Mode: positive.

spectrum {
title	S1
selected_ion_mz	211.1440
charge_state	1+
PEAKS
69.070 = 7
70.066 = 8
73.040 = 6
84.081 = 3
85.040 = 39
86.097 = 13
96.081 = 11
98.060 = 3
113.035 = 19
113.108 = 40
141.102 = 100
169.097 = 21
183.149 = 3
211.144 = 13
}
Composition C11H19N2O2+; not identified further. Class: Carboxylic acids and derivatives. Confidence 1.00. Retention time: 0.8 min.
Assigned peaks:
m/z 69.070 C5H9+
m/z 70.066 C4H8N+
m/z 73.040 C2H5N2O+
m/z 85.040 C3H5N2O+
m/z 86.097 C5H12N+
m/z 96.081 C6H10N+
m/z 113.035 C4H5N2O2+ (loss of C7H14)
m/z 113.108 C6H13N2+ (loss of C5H6O2)
m/z 141.102 C7H13N2O+ (loss of C4H6O)
m/z 169.097 C8H13N2O2+ (loss of C3H6)
m/z 211.144 precursor

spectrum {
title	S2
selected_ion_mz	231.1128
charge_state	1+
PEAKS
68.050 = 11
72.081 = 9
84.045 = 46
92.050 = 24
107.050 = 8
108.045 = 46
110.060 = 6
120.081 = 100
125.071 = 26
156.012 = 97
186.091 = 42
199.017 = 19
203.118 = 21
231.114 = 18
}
Composition C13H15N2O2+; not identified further. Confidence 1.00. Retention time: 1.3 min.
Ranked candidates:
4-amino-5-(2,3-dihydroindol-1-yl)-5-oxopentanoic acid, NC(CCC(=O)O)C(=O)N1CCc2ccccc21 as [M+H-H2O]+ (19%)
3-(1,3-dihydroisoindol-2-yl)piperidine-2,6-dione, O=C1CCC(N2Cc3ccccc3C2)C(=O)N1 as [M+H]+ (8%)
O=C1NC2CCC(=O)N2C1Cc1ccccc1 as [M+H]+ (7%)
N-(2-hydroxy-2-phenylethyl)-5-oxopyrrolidine-2-carboxamide, O=C1CCC(C(=O)NCC(O)c2ccccc2)N1 as [M+H-H2O]+ (4%)
none of these (62%)
Assigned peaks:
m/z 68.050 C4H6N+
m/z 72.081 C4H10N+
m/z 84.045 C4H6NO+
m/z 92.050 C6H6N+
m/z 107.050 C7H7O+
m/z 108.045 C6H6NO+
m/z 110.060 C6H8NO+
m/z 120.081 C8H10N+
m/z 125.071 C6H9N2O+
m/z 186.091 C12H12NO+ (loss of CH3NO)
m/z 203.118 C12H15N2O+ (loss of CO)
m/z 231.114 precursor

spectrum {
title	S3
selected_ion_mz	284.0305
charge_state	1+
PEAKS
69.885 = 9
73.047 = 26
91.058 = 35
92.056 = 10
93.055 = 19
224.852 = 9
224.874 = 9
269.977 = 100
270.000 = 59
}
Unknown. Retention time: 0.1 min.

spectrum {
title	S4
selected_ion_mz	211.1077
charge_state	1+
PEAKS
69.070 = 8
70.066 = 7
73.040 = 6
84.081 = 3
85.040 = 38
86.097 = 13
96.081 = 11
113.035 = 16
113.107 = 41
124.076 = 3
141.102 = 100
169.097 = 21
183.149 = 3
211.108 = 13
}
Composition C10H15N2O3+; not identified further. Class: Carboxylic acids and derivatives. Confidence 0.94. Retention time: 0.7 min.
Assigned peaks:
m/z 69.070 C5H9+
m/z 70.066 C4H8N+
m/z 73.040 C2H5N2O+
m/z 85.040 C3H5N2O+
m/z 86.097 C5H12N+
m/z 96.081 C6H10N+
m/z 113.035 C4H5N2O2+ (loss of C6H10O)
m/z 113.107 C6H13N2+ (loss of C4H2O3)
m/z 141.102 C7H13N2O+ (loss of C3H2O2)
m/z 169.097 C8H13N2O2+ (loss of C2H2O)
m/z 211.108 precursor

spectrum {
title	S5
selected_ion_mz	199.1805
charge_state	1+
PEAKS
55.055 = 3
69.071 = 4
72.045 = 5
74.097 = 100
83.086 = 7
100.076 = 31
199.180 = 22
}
Ion C11H23N2O+, likely [M+H]+ of C11H22N2O; structure open. Class: Organic carbonic acids and derivatives. Confidence 0.96. Retention time: 0.1 min.
Ranked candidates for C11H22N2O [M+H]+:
3-cyclohexyl-1,1-diethylurea, CCN(CC)C(=O)NC1CCCCC1 (20%)
none of these (80%)
Assigned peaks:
m/z 69.071 C5H9+
m/z 72.045 C3H6NO+
m/z 74.097 C4H12N+
m/z 83.086 C6H11+
m/z 100.076 C5H10NO+ (loss of C6H13N)
m/z 199.180 precursor

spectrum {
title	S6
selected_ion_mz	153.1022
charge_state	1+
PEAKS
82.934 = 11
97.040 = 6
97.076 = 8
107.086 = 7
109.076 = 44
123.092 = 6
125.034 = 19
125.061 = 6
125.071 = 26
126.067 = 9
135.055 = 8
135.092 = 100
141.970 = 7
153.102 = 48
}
Composition C8H13N2O+; not identified further. Confidence 0.95. Retention time: 1.3 min.
Assigned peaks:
m/z 97.040 C4H5N2O+ (loss of C4H8)
m/z 97.076 C5H9N2+ (loss of C3H4O)
m/z 109.076 C6H9N2+ (loss of C2H4O)
m/z 123.092 C7H11N2+ (loss of CH2O)
m/z 125.071 C6H9N2O+ (loss of C2H4)
m/z 135.092 C8H11N2+ (loss of H2O)
m/z 153.102 precursor

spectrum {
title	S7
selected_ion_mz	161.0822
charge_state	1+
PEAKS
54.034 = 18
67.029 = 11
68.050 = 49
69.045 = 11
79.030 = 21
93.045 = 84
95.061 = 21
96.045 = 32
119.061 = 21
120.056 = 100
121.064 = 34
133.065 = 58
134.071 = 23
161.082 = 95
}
Composition C8H9N4+; not identified further. Confidence 1.00. Retention time: 0.4 min.
Assigned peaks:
m/z 54.034 C3H4N+
m/z 67.029 C3H3N2+ (loss of C5H6N2)
m/z 68.050 C4H6N+ (loss of C4H3N3)
m/z 69.045 C3H5N2+ (loss of C5H4N2)
m/z 79.030 C4H3N2+ (loss of C4H6N2)
m/z 93.045 C5H5N2+ (loss of C3H4N2)
m/z 95.061 C5H7N2+ (loss of C3H2N2)
m/z 119.061 C7H7N2+ (loss of CH2N2)
m/z 120.056 C6H6N3+ (loss of C2H3N)
m/z 121.064 C6H7N3+•
m/z 161.082 precursor

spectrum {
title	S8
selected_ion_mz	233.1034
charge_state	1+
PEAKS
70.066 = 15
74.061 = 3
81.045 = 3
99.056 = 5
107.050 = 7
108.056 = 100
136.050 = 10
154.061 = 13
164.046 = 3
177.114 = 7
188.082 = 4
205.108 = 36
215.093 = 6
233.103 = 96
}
Composition C11H13N4O2+; not identified further. Class: Carboxylic acids and derivatives. Confidence 1.00. Retention time: 0.7 min.
Assigned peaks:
m/z 70.066 C4H8N+
m/z 99.056 C4H7N2O+
m/z 107.050 C7H7O+
m/z 108.056 C5H6N3+
m/z 136.050 C6H6N3O+ (loss of C5H7NO)
m/z 154.061 C6H8N3O2+ (loss of C5H5N)
m/z 205.108 C10H13N4O+ (loss of CO)
m/z 215.093 C11H11N4O+ (loss of H2O)
m/z 233.103 precursor

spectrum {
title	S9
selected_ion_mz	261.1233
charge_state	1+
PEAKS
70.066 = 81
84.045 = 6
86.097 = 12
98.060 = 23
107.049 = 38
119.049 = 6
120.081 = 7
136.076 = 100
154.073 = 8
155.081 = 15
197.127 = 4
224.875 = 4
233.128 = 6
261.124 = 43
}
C14H16N2O3, seen as [M+H]+. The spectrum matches cyclo(tyrosyl-prolyl), O=C1C(Cc2ccc(O)cc2)N=C(O)C2CCCN12 (MSI level 2). A positional isomer or stereoisomer could give the same spectrum. Belongs to Organic acids and derivatives > Carboxylic acids and derivatives. Retention time: 0.6 min.
Assigned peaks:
m/z 70.066 C4H8N+ pyrrolinium (proline/pyrrolidine immonium)
m/z 98.060 C5H8NO+
m/z 107.049 C7H7O+ hydroxybenzyl
m/z 119.049 C8H7O+
m/z 136.076 C8H10NO+ tyrosine immonium
m/z 155.081 C7H11N2O2+ (*C1N=C(O)C2CCCN2C1=O)
m/z 233.128 C13H17N2O2+ (loss of CO)
m/z 261.124 precursor

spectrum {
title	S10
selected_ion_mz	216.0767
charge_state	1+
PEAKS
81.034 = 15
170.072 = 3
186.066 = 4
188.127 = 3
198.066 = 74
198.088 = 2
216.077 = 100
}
Ion C11H10N3O2+, likely [M+H]+ of C11H9N3O2; structure open. Confidence 0.82. Retention time: 0.9 min.
Ranked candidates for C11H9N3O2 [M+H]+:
Pirquinozol, O=c1[nH]c2ccccc2c2cc(CO)nn12 (15%)
O=C(Nc1ccccc1O)c1cccnn1 (in silico) (4%)
N-(3-hydroxy-2-pyridinyl)pyridine-3-carboxamide, O=C(Nc1ncccc1O)c1cccnc1 (3%)
none of these (78%)
Assigned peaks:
m/z 81.034 C5H5O+
m/z 186.066 C10H8N3O+ (loss of CH2O)
m/z 198.066 C11H8N3O+ (loss of H2O)
m/z 216.077 precursor

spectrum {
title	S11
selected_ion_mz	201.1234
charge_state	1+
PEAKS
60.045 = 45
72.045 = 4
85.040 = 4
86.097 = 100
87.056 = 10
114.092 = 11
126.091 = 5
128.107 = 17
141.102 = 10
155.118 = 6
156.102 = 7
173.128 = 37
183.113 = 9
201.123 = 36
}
Ion C9H17N2O3+, likely [M+H]+ of C9H16N2O3; structure open. Class: Carboxylic acids and derivatives. Confidence 0.90. Retention time: 1.0 min.
Ranked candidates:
CC(C)CC1N=C(O)C(CO)N=C1O as [M+H]+ (30%)
Cyclo-(Ile-Ser), CCC(C)C1NC(=O)C(CO)NC1=O as [M+H]+ (14%)
Serylleucine, CC(C)CC(NC(=O)C(N)CO)C(=O)O as [M+H-H2O]+ (5%)
none of these (51%)
Assigned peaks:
m/z 60.045 C2H6NO+
m/z 86.097 C5H12N+
m/z 87.056 C3H7N2O+
m/z 114.092 C6H12NO+ (loss of C3H5NO2)
m/z 126.091 C7H12NO+ (loss of C2H5NO2)
m/z 128.107 C7H14NO+ (loss of C2H3NO2)
m/z 141.102 C7H13N2O+ (loss of C2H4O2)
m/z 155.118 C8H15N2O+ (loss of CH2O2)
m/z 156.102 C8H14NO2+ (loss of CH3NO)
m/z 173.128 C8H17N2O2+ (loss of CO)
m/z 183.113 C9H15N2O2+ (loss of H2O)
m/z 201.123 precursor

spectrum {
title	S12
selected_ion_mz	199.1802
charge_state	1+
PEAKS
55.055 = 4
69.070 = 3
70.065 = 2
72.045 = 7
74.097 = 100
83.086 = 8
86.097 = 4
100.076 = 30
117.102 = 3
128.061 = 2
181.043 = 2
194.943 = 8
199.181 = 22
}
Ion C11H23N2O+, likely [M+H]+ of C11H22N2O; structure open. Class: Organic carbonic acids and derivatives. Confidence 0.95. Retention time: 0.7 min.
Ranked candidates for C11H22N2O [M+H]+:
3-cyclohexyl-1,1-diethylurea, CCN(CC)C(=O)NC1CCCCC1 (20%)
none of these (80%)
Assigned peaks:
m/z 72.045 C3H6NO+
m/z 74.097 C4H12N+
m/z 83.086 C6H11+
m/z 86.097 C5H12N+
m/z 100.076 C5H10NO+ (loss of C6H13N)
m/z 199.181 precursor

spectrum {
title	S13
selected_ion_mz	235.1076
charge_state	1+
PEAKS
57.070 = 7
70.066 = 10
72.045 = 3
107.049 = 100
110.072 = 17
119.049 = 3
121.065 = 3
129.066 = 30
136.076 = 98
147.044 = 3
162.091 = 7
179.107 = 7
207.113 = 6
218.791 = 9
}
Composition C12H15N2O3+; not identified further. Class: Carboxylic acids and derivatives. Confidence 1.00. Retention time: 0.6 min.
Assigned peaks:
m/z 57.070 C4H9+
m/z 70.066 C4H8N+
m/z 107.049 C7H7O+
m/z 129.066 C5H9N2O2+
m/z 136.076 C8H10NO+ (loss of C4H5NO2)
m/z 162.091 C10H12NO+ (loss of C2H3NO2)
m/z 179.107 C11H15O2+ (loss of CN2O)
m/z 207.113 C11H15N2O2+ (loss of CO)

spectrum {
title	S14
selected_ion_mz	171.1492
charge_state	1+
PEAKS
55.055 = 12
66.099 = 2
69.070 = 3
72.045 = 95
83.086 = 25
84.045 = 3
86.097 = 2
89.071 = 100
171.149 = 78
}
Ion C9H19N2O+, likely [M+H]+ of C9H18N2O; structure open. Confidence 0.90. Retention time: 0.1 min.
Ranked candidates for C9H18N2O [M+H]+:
3-Cyclohexyl-1,1-dimethylurea, CN(C)C(=O)NC1CCCCC1 (28%)
none of these (72%)
Assigned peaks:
m/z 55.055 C4H7+
m/z 72.045 C3H6NO+ (loss of C6H13N)
m/z 83.086 C6H11+ (loss of C3H8N2O)
m/z 89.071 C3H9N2O+ (loss of C6H10)
m/z 171.149 precursor

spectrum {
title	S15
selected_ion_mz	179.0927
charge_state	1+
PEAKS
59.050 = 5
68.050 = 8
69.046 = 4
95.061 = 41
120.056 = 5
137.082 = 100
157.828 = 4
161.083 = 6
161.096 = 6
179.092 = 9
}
Composition C8H11N4O+; not identified further. Confidence 1.00. Retention time: 0.5 min.
Assigned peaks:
m/z 59.050 C3H7O+
m/z 68.050 C4H6N+
m/z 69.046 C3H5N2+
m/z 95.061 C5H7N2+ (loss of C3H4N2O)
m/z 120.056 C6H6N3+ (loss of C2H5NO)
m/z 137.082 C6H9N4+ (loss of C2H2O)
m/z 161.083 C8H9N4+ (loss of H2O)
m/z 179.092 precursor

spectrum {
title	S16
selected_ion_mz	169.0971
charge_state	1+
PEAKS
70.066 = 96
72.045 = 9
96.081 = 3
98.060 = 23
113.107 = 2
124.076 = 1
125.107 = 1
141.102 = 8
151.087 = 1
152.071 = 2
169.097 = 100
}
Composition C8H13N2O2+; not identified further. Class: Carboxylic acids and derivatives. May be an in-source fragment. Confidence 1.00. Retention time: 0.5 min.
Assigned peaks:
m/z 70.066 C4H8N+ (loss of C4H5NO2)
m/z 72.045 C3H6NO+ (loss of C5H7NO)
m/z 98.060 C5H8NO+ (loss of C3H5NO)
m/z 141.102 C7H13N2O+ (loss of CO)
m/z 169.097 precursor

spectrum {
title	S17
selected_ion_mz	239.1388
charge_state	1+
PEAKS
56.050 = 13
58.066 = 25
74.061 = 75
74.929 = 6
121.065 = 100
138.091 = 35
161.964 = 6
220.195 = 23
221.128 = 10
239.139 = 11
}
Ion C12H19N2O3+, likely [M+H]+ of C12H18N2O3; structure open. Confidence 0.98. Retention time: 0.8 min.
Ranked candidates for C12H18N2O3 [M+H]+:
CC(O)C(N)C(=O)NCCc1ccc(O)cc1 (in silico) (21%)
none of these (79%)
Assigned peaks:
m/z 56.050 C3H6N+
m/z 58.066 C3H8N+
m/z 74.061 C3H8NO+
m/z 121.065 C8H9O+
m/z 138.091 C8H12NO+
m/z 221.128 C12H17N2O2+ (loss of H2O)
m/z 239.139 precursor

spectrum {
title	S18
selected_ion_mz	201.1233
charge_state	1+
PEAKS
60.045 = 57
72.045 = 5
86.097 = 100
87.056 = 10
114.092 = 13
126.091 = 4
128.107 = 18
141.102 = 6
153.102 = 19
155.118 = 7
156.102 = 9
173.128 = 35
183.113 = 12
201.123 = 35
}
Ion C9H17N2O3+, likely [M+H]+ of C9H16N2O3; structure open. Class: Carboxylic acids and derivatives. Confidence 0.90. Retention time: 0.5 min.
Ranked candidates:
CC(C)CC1N=C(O)C(CO)N=C1O as [M+H]+ (30%)
Cyclo-(Ile-Ser), CCC(C)C1NC(=O)C(CO)NC1=O as [M+H]+ (14%)
Serylleucine, CC(C)CC(NC(=O)C(N)CO)C(=O)O as [M+H-H2O]+ (5%)
none of these (51%)
Assigned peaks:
m/z 60.045 C2H6NO+
m/z 72.045 C3H6NO+
m/z 86.097 C5H12N+
m/z 87.056 C3H7N2O+
m/z 114.092 C6H12NO+ (loss of C3H5NO2)
m/z 126.091 C7H12NO+ (loss of C2H5NO2)
m/z 128.107 C7H14NO+ (loss of C2H3NO2)
m/z 141.102 C7H13N2O+ (loss of C2H4O2)
m/z 153.102 C8H13N2O+ (loss of CH4O2)
m/z 155.118 C8H15N2O+ (loss of CH2O2)
m/z 156.102 C8H14NO2+ (loss of CH3NO)
m/z 173.128 C8H17N2O2+ (loss of CO)
m/z 183.113 C9H15N2O2+ (loss of H2O)
m/z 201.123 precursor

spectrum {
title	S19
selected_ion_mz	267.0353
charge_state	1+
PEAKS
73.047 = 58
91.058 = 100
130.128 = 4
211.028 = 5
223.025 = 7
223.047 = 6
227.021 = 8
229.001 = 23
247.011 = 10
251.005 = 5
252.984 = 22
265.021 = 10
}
No annotation. Retention time: 0.5 min.

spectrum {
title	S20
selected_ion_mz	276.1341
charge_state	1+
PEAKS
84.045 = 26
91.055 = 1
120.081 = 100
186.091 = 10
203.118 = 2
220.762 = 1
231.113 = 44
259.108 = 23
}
Composition C14H18N3O3+; not identified further. Class: Carboxylic acids and derivatives. Confidence 1.00. Retention time: 1.4 min.
Ranked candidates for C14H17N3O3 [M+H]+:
Cyclo(S-Phe-S-Gln), NC(=O)CCC1NC(=O)C(Cc2ccccc2)NC1=O (30%)
none of these (70%)
Assigned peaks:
m/z 84.045 C4H6NO+
m/z 120.081 C8H10N+
m/z 186.091 C12H12NO+ (loss of C2H6N2O2)
m/z 231.113 C13H15N2O2+ (loss of CH3NO)
m/z 259.108 C14H15N2O3+ (loss of NH3)

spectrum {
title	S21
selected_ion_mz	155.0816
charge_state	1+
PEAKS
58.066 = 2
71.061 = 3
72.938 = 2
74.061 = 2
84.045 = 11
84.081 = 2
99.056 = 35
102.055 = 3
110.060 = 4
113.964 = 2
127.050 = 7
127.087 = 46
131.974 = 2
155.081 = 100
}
Composition C7H11N2O2+; not identified further. Confidence 0.99. Retention time: 0.9 min.
Assigned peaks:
m/z 71.061 C3H7N2+ (loss of C4H4O2)
m/z 74.061 C3H8NO+ (loss of C4H3NO)
m/z 84.045 C4H6NO+ (loss of C3H5NO)
m/z 99.056 C4H7N2O+ (loss of C3H4O)
m/z 102.055 C4H8NO2+ (loss of C3H3N)
m/z 110.060 C6H8NO+ (loss of CH3NO)
m/z 127.050 C5H7N2O2+ (loss of C2H4)
m/z 127.087 C6H11N2O+ (loss of CO)
m/z 155.081 precursor

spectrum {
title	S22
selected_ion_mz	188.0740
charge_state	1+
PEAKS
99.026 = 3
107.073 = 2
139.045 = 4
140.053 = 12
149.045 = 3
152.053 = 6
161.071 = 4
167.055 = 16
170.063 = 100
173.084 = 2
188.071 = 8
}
Composition C8H14NO2S+; not identified further. Class: Azoles. Confidence 0.98. Retention time: 0.8 min.
Assigned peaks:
m/z 140.053 C7H10NS+ (loss of CH4O2)
m/z 152.053 C8H10NS+ (loss of 2 H2O)
m/z 170.063 C8H12NOS+ (loss of H2O)

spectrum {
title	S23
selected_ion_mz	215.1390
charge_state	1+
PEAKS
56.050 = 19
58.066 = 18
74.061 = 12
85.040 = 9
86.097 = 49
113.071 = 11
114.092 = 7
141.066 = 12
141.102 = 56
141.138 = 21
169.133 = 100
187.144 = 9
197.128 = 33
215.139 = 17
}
Ion C10H19N2O3+, likely [M+H]+ of C10H18N2O3; structure open. Confidence 0.99. Retention time: 0.7 min.
Ranked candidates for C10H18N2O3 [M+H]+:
CC(C)CC1NC(=O)C(C(C)O)NC1=O (20%)
3-butan-2-yl-6-(1-hydroxyethyl)piperazine-2,5-dione, CCC(C)C1NC(=O)C(C(C)O)NC1=O (in silico) (8%)
none of these (72%)
Assigned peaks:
m/z 56.050 C3H6N+
m/z 58.066 C3H8N+
m/z 74.061 C3H8NO+
m/z 85.040 C3H5N2O+
m/z 86.097 C5H12N+
m/z 113.071 C5H9N2O+
m/z 114.092 C6H12NO+
m/z 141.066 C6H9N2O2+ (loss of C4H10O)
m/z 141.102 C7H13N2O+ (loss of C3H6O2)
m/z 141.138 C8H17N2+ (loss of C2H2O3)
m/z 169.133 C9H17N2O+ (loss of CH2O2)
m/z 187.144 C9H19N2O2+ (loss of CO)
m/z 197.128 C10H17N2O2+ (loss of H2O)
m/z 215.139 precursor

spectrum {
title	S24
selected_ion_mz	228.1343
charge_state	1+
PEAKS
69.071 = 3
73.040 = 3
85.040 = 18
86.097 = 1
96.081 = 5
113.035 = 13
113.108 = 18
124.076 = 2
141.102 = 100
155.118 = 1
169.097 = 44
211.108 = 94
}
Ion C10H18N3O3+, likely [M+H]+ of C10H17N3O3; structure open. Class: Carboxylic acids and derivatives. Confidence 0.90. Retention time: 0.7 min.
Ranked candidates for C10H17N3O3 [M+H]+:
Cordycedipeptide A, CCC(C)C1NC(=O)C(CC(N)=O)NC1=O (39%)
CC(C)CC1NC(=O)C(CC(N)=O)NC1=O (20%)
none of these (41%)
Assigned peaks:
m/z 85.040 C3H5N2O+
m/z 96.081 C6H10N+
m/z 113.035 C4H5N2O2+
m/z 113.108 C6H13N2+
m/z 141.102 C7H13N2O+ (loss of C3H5NO2)
m/z 169.097 C8H13N2O2+ (loss of C2H5NO)
m/z 211.108 C10H15N2O3+ (loss of NH3)

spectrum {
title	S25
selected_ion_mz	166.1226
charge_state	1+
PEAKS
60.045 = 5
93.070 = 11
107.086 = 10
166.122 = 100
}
Composition C10H16NO+; not identified further. Confidence 1.00. Retention time: 0.4 min.
Assigned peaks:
m/z 60.045 C2H6NO+
m/z 93.070 C7H9+ (loss of C3H7NO)
m/z 107.086 C8H11+ (loss of C2H5NO)
m/z 166.122 precursor

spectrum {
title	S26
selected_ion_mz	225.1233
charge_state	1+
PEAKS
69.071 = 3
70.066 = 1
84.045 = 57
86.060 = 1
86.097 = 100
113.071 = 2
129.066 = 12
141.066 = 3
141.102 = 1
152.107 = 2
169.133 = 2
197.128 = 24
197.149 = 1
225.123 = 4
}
Composition C11H17N2O3+; not identified further. Class: Carboxylic acids and derivatives. Confidence 1.00. Retention time: 1.1 min.
Assigned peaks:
m/z 84.045 C4H6NO+
m/z 86.097 C5H12N+
m/z 129.066 C5H9N2O2+ (loss of C6H8O)
m/z 197.128 C10H17N2O2+ (loss of CO)
m/z 225.123 precursor

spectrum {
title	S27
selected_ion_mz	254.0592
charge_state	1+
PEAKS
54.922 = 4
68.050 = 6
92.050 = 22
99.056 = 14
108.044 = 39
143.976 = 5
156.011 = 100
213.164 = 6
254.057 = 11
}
Ion C10H12N3O3S+, likely [M+H]+ of C10H11N3O3S; structure open. Class: Benzene and substituted derivatives. Confidence 1.00. Retention time: 1.1 min.
Assigned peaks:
m/z 68.050 C4H6N+
m/z 92.050 C6H6N+
m/z 99.056 C4H7N2O+
m/z 108.044 C6H6NO+
m/z 143.976 C4H2NO3S+
m/z 156.011 C6H6NO2S+ (loss of C4H6N2O)
m/z 254.057 precursor

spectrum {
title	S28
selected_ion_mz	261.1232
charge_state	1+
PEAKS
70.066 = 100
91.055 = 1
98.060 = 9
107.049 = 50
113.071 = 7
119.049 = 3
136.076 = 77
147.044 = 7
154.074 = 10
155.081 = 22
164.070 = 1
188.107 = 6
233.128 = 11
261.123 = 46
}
[M+H]+, C14H16N2O3, O=C1C(Cc2ccc(O)cc2)N=C(O)C2CCCN12, cyclo(tyrosyl-prolyl) [level 2] No standard was run, so an isomer is possible. Class: Carboxylic acids and derivatives. Retention time: 1.4 min.
Assigned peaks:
m/z 70.066 C4H8N+ pyrrolinium (proline/pyrrolidine immonium)
m/z 98.060 C5H8NO+
m/z 107.049 C7H7O+ hydroxybenzyl
m/z 113.071 C5H9N2O+
m/z 119.049 C8H7O+
m/z 136.076 C8H10NO+ tyrosine immonium
m/z 147.044 C9H7O2+
m/z 154.074 C7H10N2O2+•
m/z 155.081 C7H11N2O2+ (*C1N=C(O)C2CCCN2C1=O)
m/z 188.107 C12H14NO+ (loss of C2H3NO2)
m/z 233.128 C13H17N2O2+ (loss of CO)
m/z 261.123 precursor

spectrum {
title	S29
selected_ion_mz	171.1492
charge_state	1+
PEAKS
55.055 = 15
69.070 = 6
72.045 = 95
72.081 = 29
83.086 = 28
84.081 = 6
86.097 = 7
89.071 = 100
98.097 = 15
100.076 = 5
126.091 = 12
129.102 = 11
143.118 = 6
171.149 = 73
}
Ion C9H19N2O+, likely [M+H]+ of C9H18N2O; structure open. Confidence 0.94. Retention time: 0.6 min.
Ranked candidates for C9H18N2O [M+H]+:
3-Cyclohexyl-1,1-dimethylurea, CN(C)C(=O)NC1CCCCC1 (17%)
none of these (83%)
Assigned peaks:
m/z 55.055 C4H7+
m/z 69.070 C5H9+
m/z 72.045 C3H6NO+ (loss of C6H13N)
m/z 72.081 C4H10N+ (loss of C5H9NO)
m/z 83.086 C6H11+ (loss of C3H8N2O)
m/z 84.081 C5H10N+ (loss of C4H9NO)
m/z 86.097 C5H12N+ (loss of C4H7NO)
m/z 89.071 C3H9N2O+ (loss of C6H10)
m/z 98.097 C6H12N+ (loss of C3H7NO)
m/z 100.076 C5H10NO+ (loss of C4H9N)
m/z 126.091 C7H12NO+ (loss of C2H7N)
m/z 129.102 C6H13N2O+ (loss of C3H6)
m/z 143.118 C7H15N2O+ (loss of C2H4)
m/z 171.149 precursor

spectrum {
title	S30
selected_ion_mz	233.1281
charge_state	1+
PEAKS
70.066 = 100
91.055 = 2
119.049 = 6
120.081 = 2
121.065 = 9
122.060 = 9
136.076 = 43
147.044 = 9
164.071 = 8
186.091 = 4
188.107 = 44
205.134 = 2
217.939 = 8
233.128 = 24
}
Composition C13H17N2O2+; not identified further. Confidence 1.00. Retention time: 1.6 min.
Assigned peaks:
m/z 70.066 C4H8N+
m/z 119.049 C8H7O+
m/z 121.065 C8H9O+
m/z 122.060 C7H8NO+
m/z 136.076 C8H10NO+ (loss of C5H7NO)
m/z 147.044 C9H7O2+ (loss of C4H10N2)
m/z 164.071 C9H10NO2+ (loss of C4H7N)
m/z 188.107 C12H14NO+ (loss of CH3NO)
m/z 233.128 precursor

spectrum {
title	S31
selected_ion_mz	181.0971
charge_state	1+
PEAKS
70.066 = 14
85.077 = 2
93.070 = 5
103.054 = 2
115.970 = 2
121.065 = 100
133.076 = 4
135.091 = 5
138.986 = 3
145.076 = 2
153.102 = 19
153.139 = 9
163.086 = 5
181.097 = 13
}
Composition C9H13N2O2+; not identified further. Confidence 1.00. Retention time: 1.2 min.
Assigned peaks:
m/z 70.066 C4H8N+
m/z 93.070 C7H9+ (loss of C2H4N2O2)
m/z 121.065 C8H9O+ (loss of CH4N2O)
m/z 135.091 C8H11N2+ (loss of CH2O2)
m/z 153.102 C8H13N2O+ (loss of CO)
m/z 163.086 C9H11N2O+ (loss of H2O)
m/z 181.097 precursor

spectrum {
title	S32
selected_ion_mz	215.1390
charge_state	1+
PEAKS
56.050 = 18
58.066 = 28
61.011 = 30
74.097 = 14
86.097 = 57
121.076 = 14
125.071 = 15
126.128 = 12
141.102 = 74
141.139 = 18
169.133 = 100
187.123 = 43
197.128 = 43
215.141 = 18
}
Ion C10H19N2O3+, likely [M+H]+ of C10H18N2O3; structure open. Confidence 0.99. Retention time: 1.3 min.
Ranked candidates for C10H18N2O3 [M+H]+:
3-butan-2-yl-6-(1-hydroxyethyl)piperazine-2,5-dione, CCC(C)C1NC(=O)C(C(C)O)NC1=O (in silico) (9%)
CC(C)CC1NC(=O)C(C(C)O)NC1=O (7%)
none of these (84%)
Assigned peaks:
m/z 56.050 C3H6N+
m/z 58.066 C3H8N+
m/z 74.097 C4H12N+
m/z 86.097 C5H12N+
m/z 121.076 C7H9N2+ (loss of C3H10O3)
m/z 125.071 C6H9N2O+ (loss of C4H10O2)
m/z 126.128 C8H16N+ (loss of C2H3NO3)
m/z 141.102 C7H13N2O+ (loss of C3H6O2)
m/z 141.139 C8H17N2+ (loss of C2H2O3)
m/z 169.133 C9H17N2O+ (loss of CH2O2)
m/z 197.128 C10H17N2O2+ (loss of H2O)
m/z 215.141 precursor

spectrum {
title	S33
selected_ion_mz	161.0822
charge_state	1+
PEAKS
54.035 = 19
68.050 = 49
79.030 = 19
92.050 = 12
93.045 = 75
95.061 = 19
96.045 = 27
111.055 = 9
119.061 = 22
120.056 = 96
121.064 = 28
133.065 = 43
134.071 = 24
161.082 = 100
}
Composition C8H9N4+; not identified further. Confidence 1.00. Retention time: 0.1 min.
Assigned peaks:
m/z 54.035 C3H4N+
m/z 68.050 C4H6N+ (loss of C4H3N3)
m/z 79.030 C4H3N2+ (loss of C4H6N2)
m/z 92.050 C6H6N+ (loss of C2H3N3)
m/z 93.045 C5H5N2+ (loss of C3H4N2)
m/z 95.061 C5H7N2+ (loss of C3H2N2)
m/z 119.061 C7H7N2+ (loss of CH2N2)
m/z 120.056 C6H6N3+ (loss of C2H3N)
m/z 121.064 C6H7N3+•
m/z 134.071 C7H8N3+ (loss of HCN)
m/z 161.082 precursor

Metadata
Sample origin: Bacillus subtilis
Mass spectrometer: Q Exactive HF
Study design: Bacillus subtilis and Escherichia coli cultures were exposed to a pool of four xenobiotics (sulfamethoxazole, sulfadimethoxine, cyproconazole, asulam) to look for biotransformation products. Samples were taken over a time course, with a control run at each time point.
Preparation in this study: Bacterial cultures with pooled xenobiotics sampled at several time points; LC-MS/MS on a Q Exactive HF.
Method: Q Exactive HF
Time: time point 9
Study: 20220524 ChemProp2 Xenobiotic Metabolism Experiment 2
